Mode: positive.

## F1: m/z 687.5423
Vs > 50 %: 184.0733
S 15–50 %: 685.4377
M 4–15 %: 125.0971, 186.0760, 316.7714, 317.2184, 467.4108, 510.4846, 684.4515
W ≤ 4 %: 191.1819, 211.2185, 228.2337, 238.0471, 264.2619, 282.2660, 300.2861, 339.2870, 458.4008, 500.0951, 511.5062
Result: Fragments are those of a sphingomyelin. Mass fits SM 33:2;O2, C38H75N2O6P, as [M+H]+. Observed at 9.7 min.
Peak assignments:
- 510.4846 C32H64NO3+

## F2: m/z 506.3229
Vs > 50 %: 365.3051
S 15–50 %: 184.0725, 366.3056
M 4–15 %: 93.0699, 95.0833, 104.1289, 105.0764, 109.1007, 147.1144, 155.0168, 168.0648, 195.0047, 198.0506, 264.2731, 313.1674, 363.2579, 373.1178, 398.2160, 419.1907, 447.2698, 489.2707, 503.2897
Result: Ion formula C25H49NO7P+; adduct and structure open. Observed at 6.9 min.
Peak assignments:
- 365.3051 C23H41O3+
- 195.0047 C5H8O6P+
- 168.0648 C8H10NO3+
- 109.1007 C8H13+
- 93.0699 C7H9+

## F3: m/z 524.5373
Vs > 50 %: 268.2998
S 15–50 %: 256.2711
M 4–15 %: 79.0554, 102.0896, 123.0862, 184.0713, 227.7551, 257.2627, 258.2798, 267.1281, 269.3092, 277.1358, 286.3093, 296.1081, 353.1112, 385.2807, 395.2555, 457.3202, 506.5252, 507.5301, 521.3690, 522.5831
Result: Ion formula C34H70NO2+; adduct and structure open. Observed at 11.5 min.
Peak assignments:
- 506.5252 C34H68NO+
- 286.3093 C18H40NO+
- 268.2998 C18H38N+
- 258.2798 C16H36NO+

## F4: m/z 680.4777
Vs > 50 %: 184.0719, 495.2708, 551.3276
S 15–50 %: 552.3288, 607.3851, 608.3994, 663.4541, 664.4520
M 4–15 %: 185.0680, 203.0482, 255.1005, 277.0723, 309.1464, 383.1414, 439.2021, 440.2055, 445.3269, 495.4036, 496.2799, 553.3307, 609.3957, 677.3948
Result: Ion formula C42H67NO4P+; adduct and structure open. Observed at 8.6 min.
Peak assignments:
- 664.4520 C41H63NO4P+
- 663.4541 C42H64O4P+
- 608.3994 C38H57O4P+•
- 551.3276 C34H48O4P+
- 439.2021 C26H32O4P+
- 383.1414 C22H24O4P+

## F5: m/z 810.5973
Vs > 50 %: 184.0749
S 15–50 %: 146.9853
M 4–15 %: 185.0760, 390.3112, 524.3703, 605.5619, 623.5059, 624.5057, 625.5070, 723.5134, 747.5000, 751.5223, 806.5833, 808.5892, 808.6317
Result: Ion C46H85NO8P+, likely [M+H]+ of C46H84NO8P; structure open. Observed at 11.8 min.
Peak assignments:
- 751.5223 C43H76O8P+
- 524.3703 C26H55NO7P+
- 390.3112 C21H45NO3P+

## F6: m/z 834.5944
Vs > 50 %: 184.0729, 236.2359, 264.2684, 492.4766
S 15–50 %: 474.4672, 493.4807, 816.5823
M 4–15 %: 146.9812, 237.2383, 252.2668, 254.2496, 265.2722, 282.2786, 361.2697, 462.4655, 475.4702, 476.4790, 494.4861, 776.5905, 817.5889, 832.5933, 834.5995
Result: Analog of Hex2Cer 34:1;O2; mass difference -28.0313, -C2H4. Formula C44H83NO13, [M+H]+. Treat the relationship as a lead only. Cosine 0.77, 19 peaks. Observed at 9.7 min.
Peak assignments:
- 817.5889 C44H83NO12+•
- 816.5823 C44H82NO12+
- 492.4766 C32H62NO2+
- 476.4790 C32H62NO+
- 474.4672 C32H60NO+
- 462.4655 C31H60NO+
- 282.2786 C18H36NO+
- 264.2684 C18H34N+
- 252.2668 C17H34N+
- 236.2359 C16H30N+

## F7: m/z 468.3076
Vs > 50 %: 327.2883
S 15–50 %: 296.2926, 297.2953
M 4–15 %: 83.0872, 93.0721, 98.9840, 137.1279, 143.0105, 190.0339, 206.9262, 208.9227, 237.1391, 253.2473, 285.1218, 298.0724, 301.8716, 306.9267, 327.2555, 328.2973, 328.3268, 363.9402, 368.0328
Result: Fragments are those of a lysophosphatidylethanolamine. Mass fits LPE 17:0, C22H46NO7P, as [M+H]+. Observed at 6.9 min.
Peak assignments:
- 327.2883 C20H39O3+
- 296.2926 C19H38NO+
- 143.0105 C2H8O5P+
- 98.9840 H4O4P+

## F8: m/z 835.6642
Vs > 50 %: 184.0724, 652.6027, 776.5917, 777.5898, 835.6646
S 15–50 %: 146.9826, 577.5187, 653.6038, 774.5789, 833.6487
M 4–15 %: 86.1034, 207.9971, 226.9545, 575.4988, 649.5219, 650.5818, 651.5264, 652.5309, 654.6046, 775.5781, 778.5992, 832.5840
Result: Ion formula C47H93N2NaO6P+; adduct and structure open. Observed at 13.2 min.
Peak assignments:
- 835.6646 C47H93N2NaO6P+ precursor
- 777.5898 C43H83N2NaO6P+
- 776.5917 C44H84NNaO6P+
- 207.9971 C3H8NNaO6P+

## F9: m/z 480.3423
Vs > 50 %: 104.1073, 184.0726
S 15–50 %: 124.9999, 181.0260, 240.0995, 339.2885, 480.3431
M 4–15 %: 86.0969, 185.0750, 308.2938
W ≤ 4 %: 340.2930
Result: Ion formula C24H51NO6P+; adduct and structure open. Observed at 6.9 min.
Peak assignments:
- 480.3431 C24H51NO6P+ precursor
- 339.2885 C21H39O3+
- 308.2938 C20H38NO+
- 240.0995 C8H19NO5P+
- 181.0260 C5H10O5P+
- 124.9999 C2H6O4P+
- 104.1073 C5H14NO+
- 86.0969 C5H12N+

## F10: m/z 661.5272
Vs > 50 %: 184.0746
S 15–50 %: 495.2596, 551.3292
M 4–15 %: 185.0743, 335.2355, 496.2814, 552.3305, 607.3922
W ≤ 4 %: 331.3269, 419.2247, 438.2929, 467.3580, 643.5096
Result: Fragments are those of a sphingomyelin. Mass fits SM 31:1;O2, C36H73N2O6P, as [M+H]+. Only the total of carbons and double bonds is known. Observed at 9.5 min.

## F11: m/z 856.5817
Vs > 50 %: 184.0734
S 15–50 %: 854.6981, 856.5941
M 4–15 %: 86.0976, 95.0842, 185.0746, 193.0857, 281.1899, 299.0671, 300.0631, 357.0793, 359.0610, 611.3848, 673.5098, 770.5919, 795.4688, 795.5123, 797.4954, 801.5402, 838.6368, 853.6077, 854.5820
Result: Ion formula C48H84NNaO8P+; adduct and structure open. This ion alone may not settle the call. Observed at 10.3 min.
Peak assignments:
- 611.3848 C35H57NaO5P+
- 281.1899 C20H25O+
- 193.0857 C11H13O3+

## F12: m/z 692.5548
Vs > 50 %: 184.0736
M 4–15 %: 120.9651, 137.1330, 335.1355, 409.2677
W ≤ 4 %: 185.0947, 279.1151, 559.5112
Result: Ion C38H79NO7P+, likely [M+H]+ of C38H78NO7P; structure open. Observed at 10.1 min.
Peak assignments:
- 409.2677 C20H42O6P+
- 137.1330 C10H17+

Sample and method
Species: Homo sapiens
Acquired on: maXis
Extract: ethyl acetate and methanol
Method: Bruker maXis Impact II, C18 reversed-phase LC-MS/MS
Clinical group: cystic fibrosis
Material: sputum
Title: Longitudinal CF Sputum Samples
